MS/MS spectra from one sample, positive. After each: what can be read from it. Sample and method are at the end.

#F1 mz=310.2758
110.0604:10[C6H8NO+] 111.0601:10 122.0631:9 125.1297:7 127.1134:7 146.0490:6 165.1289:6 167.9619:10 193.0841:9 203.0583:6 204.8694:9 209.1321:6 245.2384:7 264.2688:7[C18H34N+] 267.1587:7 273.1925:9 277.1335:8 278.1377:7 289.6967:8 292.2635:100[C19H34NO+] 293.2697:31 310.2776:24[C19H36NO2+ (precursor)]
Assignment: The ion is C19H36NO2+. Estimated probability 0.90. RT 6.4 min.

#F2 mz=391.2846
133.1008:8 145.1013:20[C11H13+] 147.1185:4 149.1309:7 159.1179:5 185.1306:5 199.1479:9[C15H19+] 201.1666:6 213.1648:9[C16H21+] 215.1784:9[C16H23+] 227.1816:8 255.1735:4 309.2575:71[C23H33+] 310.2622:15 319.2391:5 337.2534:20[C24H33O+] 338.2563:5 355.2625:93[C24H35O2+] 356.2681:23 373.2735:100[C24H37O3+] 374.2769:25 391.2834:24[C24H39O4+ (precursor)]
Assignment: Level 3: C24H38O4 | [M+H]+ | 12-Ketolithocholic acid or isomer | CC(CCC(=O)O)C1CCC2C3CCC4CC(O)CCC4(C)C3CC(=O)C12C. (Steroids and steroid derivatives). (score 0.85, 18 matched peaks). RT 4.9 min.

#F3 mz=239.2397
79.0474:6 81.0701:48[C6H9+] 83.0870:39 85.0660:9[C5H9O+] 85.1018:100[C6H13+] 95.0863:93[C7H11+] 96.0918:10 97.1008:49[C7H13+] 99.1185:15 100.1237:6 109.1011:58[C8H13+] 113.1343:8 123.1194:23 124.1265:6 125.1357:8 137.1197:6 137.1374:9 151.1500:10 163.1266:6 165.1695:9 221.2316:11 239.2416:13
Assignment: The ion is C16H31O+. Class: Fatty Acyls. Estimated probability 1.00. RT 7.5 min.

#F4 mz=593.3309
126.0924:5[C7H12NO+] 166.0875:19[C9H12NO2+] 180.1006:33 213.1359:4 271.1451:4[C16H19N2O2+] 272.1487:5[C13H22NO5+] 285.1624:12[C22H21+] 299.1423:6[C22H19O+] 301.1575:7 305.1860:6[C17H25N2O3+] 343.1736:4 344.1718:15 345.1814:84[C19H25N2O4+] 346.1853:13 430.2697:6[C24H36N3O4+] 466.2344:11 470.2650:100[C26H36N3O5+] 471.2698:20 591.3185:17 593.3309:17[C33H45N4O6+ (precursor)]
Assignment: C33H45N4O6+; most likely C33H44N4O6 as [M+H]+. No structure assigned. Class: Tetrapyrroles and derivatives. Estimated probability 0.94. RT 4.2 min.
Candidates for C33H44N4O6 [M+H]+, with the chance of each: Urobilinogen, CCC1=C(C)C(Cc2[nH]c(Cc3[nH]c(CC4NC(=O)C(C)=C4CC)c(C)c3CCC(=O)O)c(CCC(=O)O)c2C)NC1=O (49%) | CCC1=C(C)C(Cc2[nH]c(Cc3[nH]c(CC4NC(=O)C(CC)=C4C)c(C)c3CCC(=O)O)c(CCC(=O)O)c2C)NC1=O (3%) | CCC=C(C)C(Cc1[nH]c(C=C2N=C(CC3NC(=O)C(C)=C3CC)C(C)=C2CCC(=O)O)c(CCC(=O)O)c1C)NC=O (3%) | something else (45%)

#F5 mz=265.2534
79.0553:6[C6H7+] 81.0702:7[C6H9+] 95.0872:7 96.0906:8 97.1034:12 109.1008:9[C8H13+] 111.1165:8[C8H15+] 121.0831:6 121.1046:22 123.1194:8 135.1189:11 137.1316:11[C10H17+] 139.1118:6[C9H15O+] 149.1310:12 163.1475:18[C12H19+] 165.1666:7 177.1653:8 191.1805:8[C14H23+] 205.1898:9 247.2404:62[C18H31+] 248.2482:8 265.2541:100[C18H33O+ (precursor)]
Assignment: The ion is C18H33O+. Estimated probability 1.00. RT 6.3 min.

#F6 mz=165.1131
83.0586:6 124.0879:100[C6H10N3+] 125.0673:7 148.0870:9[C8H10N3+] 165.1139:45[C8H13N4+ (precursor)]
Assignment: The ion is C8H13N4+. Estimated probability 1.00. RT 9.0 min.

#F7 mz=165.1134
83.0597:9[C4H7N2+] 84.0467:5 107.0611:4[C6H7N2+] 119.0616:5[C7H7N2+] 121.0624:5 124.0864:100[C6H10N3+] 125.0740:7 125.0935:6 126.0747:7 148.0880:6[C8H10N3+] 165.1105:37
Assignment: The ion is C8H13N4+. Estimated probability 1.00. RT 10.4 min.

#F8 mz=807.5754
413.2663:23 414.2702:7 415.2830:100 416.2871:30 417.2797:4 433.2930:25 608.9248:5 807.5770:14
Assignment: The ion is C48H80NaO8+. Class: Steroids and steroid derivatives. Estimated probability 1.00. RT 5.3 min.

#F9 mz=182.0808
85.0646:8[C5H9O+] 86.0611:7[C4H8NO+] 113.9609:15 123.0543:7 124.0696:7 135.0448:7[C8H7O2+] 136.0732:10 138.0655:13 139.1206:6 140.0404:9 141.9519:6 148.9956:8 159.0063:6 159.0205:7 159.9686:13 164.0712:100[C9H10NO2+] 165.0743:15 167.0645:15 167.9712:7 171.0594:7 174.0509:7 182.0836:9
Assignment: C9H12NO3+; most likely C9H11NO3 as [M+H]+. No structure assigned. Estimated probability 0.91. RT 2.8 min.

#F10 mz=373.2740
126.0560:9 147.1168:9[C11H15+] 149.0617:14 171.0318:9 187.1344:8[C10H19O3+] 199.1513:8 203.1808:14[C15H23+] 209.1873:9 211.1329:10[C12H19O3+] 215.1856:15 247.9354:10 249.1741:8 259.1716:11 263.1817:9 309.2600:66[C23H33+] 310.2598:15 337.2527:15[C24H33O+] 348.7431:9 354.3069:9 355.2658:100[C24H35O2+] 356.2696:55 373.2768:25[C24H37O3+ (precursor)]
Assignment: The ion is C24H37O3+. Class: Steroids and steroid derivatives. Estimated probability 1.00. RT 6.4 min.

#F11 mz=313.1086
105.0342:10[C7H5O+] 107.0485:6[C7H7O+] 149.0601:100[C9H9O2+] 150.0605:5 225.0954:5 267.0995:12[C17H15O3+] 295.0966:19[C18H15O4+] 296.1022:5 311.2336:5 313.1100:8[C18H17O5+ (precursor)]
Assignment: C18H17O5+; most likely C18H16O5 as [M+H]+. No structure assigned. Estimated probability 0.92. RT 3.1 min.

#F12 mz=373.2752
81.0690:15[C6H9+] 95.0870:11 119.0849:11[C9H11+] 133.1005:10[C10H13+] 147.1167:23[C11H15+] 161.1334:23[C12H17+] 187.1479:10[C14H19+] 201.1648:12[C15H21+] 215.1838:13 231.1762:11[C16H23O+] 241.1646:16 247.1810:11 319.2375:10 321.2464:10 337.2538:47[C24H33O+] 338.2508:11 339.2569:13 355.2104:12 355.2645:100[C24H35O2+] 357.2811:92 358.2874:17 373.2744:39[C24H37O3+ (precursor)]
Assignment: The ion is C24H37O3+. Estimated probability 0.95. RT 5.3 min.

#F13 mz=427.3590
97.0653:8[C6H9O+] 119.0857:11[C9H11+] 135.1182:10[C10H15+] 147.1186:8 149.1344:10 159.1177:11[C12H15+] 175.1489:16[C13H19+] 177.1665:19 187.1611:7 189.1628:10[C14H21+] 193.1603:19[C13H21O+] 201.1631:18[C15H21+] 203.1808:20[C15H23+] 205.1592:16[C14H21O+] 207.1764:18 215.1802:25[C16H23+] 219.1712:9 233.1889:9[C16H25O+] 299.2399:7 409.3497:79[C29H45O+] 410.3514:23 427.3603:100[C29H47O2+ (precursor)]
Assignment: Ion formula probably C29H47O2+. Estimated probability 0.83. RT 7.3 min.

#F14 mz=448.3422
120.0815:6[C8H10N+] 121.0970:5 161.1324:5[C12H17+] 174.0192:5 180.1001:7 239.0659:6 249.0916:7 254.1707:5 285.0471:5 300.6767:5 349.2086:6 356.0700:5 375.1636:5 413.2181:6 425.5121:7 428.3190:5 429.1846:5 429.3147:11 430.3318:100[C27H44NO3+] 431.3325:43 445.8885:5 448.3421:52[C27H46NO4+ (precursor)]
Assignment: The ion is C27H46NO4+. Estimated probability 0.94. RT 3.5 min.

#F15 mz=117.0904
75.0426:3 81.0672:3 83.0414:4 87.0449:12[C4H7O2+] 89.0401:4 89.0596:28[C4H9O2+] 91.0651:3 95.9445:6 98.9868:3 117.0916:100[C6H13O2+ (precursor)]
Assignment: C6H13O2+; most likely C6H12O2 as [M+H]+. No structure assigned. Estimated probability 0.96. RT 3.2 min.
Candidates for C6H12O2 [M+H]+, with the chance of each: Butyl acetate, CCCCOC(C)=O (44%) | ethyl butanoate, CCCC(=O)OCC (8%) | 4-ethyl-5-methyl-1,3-dioxolane, CCC1OCOC1C (8%) | something else (40%)

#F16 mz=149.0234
103.9650:8 105.0341:40[C7H5O+] 121.0255:7 149.0251:100[C8H5O3+ (precursor)]
Assignment: The ion is C8H5O3+. Estimated probability 0.99. RT 6.1 min.

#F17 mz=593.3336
180.1025:29[C10H14NO2+] 181.1065:5 273.1576:9 299.1370:9 301.1555:100[C17H21N2O3+] 302.1584:15 305.1866:11[C17H25N2O3+] 345.1822:12[C19H25N2O4+] 470.2646:13[C26H36N3O5+] 471.2657:4 591.4119:4 593.3335:14[C33H45N4O6+ (precursor)]
Assignment: C33H45N4O6+; most likely C33H44N4O6 as [M+H]+. No structure assigned. Class: Tetrapyrroles and derivatives. Estimated probability 0.95. RT 5.9 min.
Candidates for C33H44N4O6 [M+H]+, with the chance of each: CCC1=C(C)C(Cc2[nH]c(Cc3[nH]c(CC4NC(=O)C(C)C4CC)c(C)c3CCC(=O)O)c(CCC(=O)O)c2C)=NC1=O (30%) | CCC1=C(C)C(Cc2[nH]c(Cc3[nH]c(CC4NC(=O)C(CC)=C4C)c(C)c3CCC(=O)O)c(CCC(=O)O)c2C)NC1=O (6%) | something else (64%)

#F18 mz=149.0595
88.0767:2 95.0483:2[C6H7O+] 105.0339:26[C7H5O+] 105.9643:1 106.0302:1 130.0826:1 131.0863:2 138.0219:1 143.0331:2 149.0591:100[C9H9O2+ (precursor)]
Assignment: C9H9O2+; most likely C9H8O2 as [M+H]+. No structure assigned. Estimated probability 0.97. RT 3.1 min.
Candidates for C9H8O2 [M+H]+, with the chance of each: Vinyl benzoate, C=COC(=O)c1ccccc1 (26%) | something else (74%)

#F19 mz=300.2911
81.0661:11 85.1004:13[C6H13+] 107.0852:7[C8H11+] 124.1205:8 137.1319:7[C10H17+] 153.1283:9[C10H17O+] 153.1733:8 165.0267:7 166.1051:9 247.1530:7 252.2612:9 263.2341:22 264.2642:10 281.1664:7 282.0775:9 282.2462:9 282.2774:100[C18H36NO+] 283.1768:8 283.2816:17 284.2950:22 288.1985:12 300.2896:8[C18H38NO2+ (precursor)]
Assignment: The ion is C18H38NO2+. Estimated probability 0.99. RT 5.4 min.

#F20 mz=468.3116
113.9484:10 137.0617:9 151.0849:12 155.0106:29[C3H8O5P+] 157.0573:10 165.0871:10 183.0920:12 221.1641:13 229.0492:13 262.9372:12 283.0250:10 296.2926:16[C19H38NO+] 299.2727:18 309.0695:10 327.2892:100[C20H39O3+] 328.2911:13 335.1461:12 450.2969:14[C22H45NO6P+] 451.2151:13 466.2320:11 466.3000:21 466.3864:12
Assignment: Lipid: LPE 17:0 (C22H46NO7P, [M+H]+). Branching and the place of the chain on the backbone are not determined. RT 6.3 min.

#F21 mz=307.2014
83.0855:5[C6H11+] 122.0972:43[C8H12N+] 123.0997:4 126.0903:6[C7H12NO+] 164.1088:13 180.1017:15[C10H14NO2+] 181.1049:6 182.1175:100[C10H16NO2+] 183.1200:11 247.1794:24[C15H23N2O+] 289.1908:5[C17H25N2O2+] 307.2000:60[C17H27N2O3+ (precursor)]
Assignment: Ion formula probably C17H27N2O3+. Estimated probability 0.51. RT 3.7 min.

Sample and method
Organism or sample type: Homo sapiens
Mass spectrometer: impact
Study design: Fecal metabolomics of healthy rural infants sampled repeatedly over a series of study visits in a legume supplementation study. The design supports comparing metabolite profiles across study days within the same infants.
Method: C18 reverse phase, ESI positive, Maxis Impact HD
Clinical group: healthy
Material: feces
Time: day 18
Extract: ethanol-water (9:1)
Dataset: Malawi Legume Study
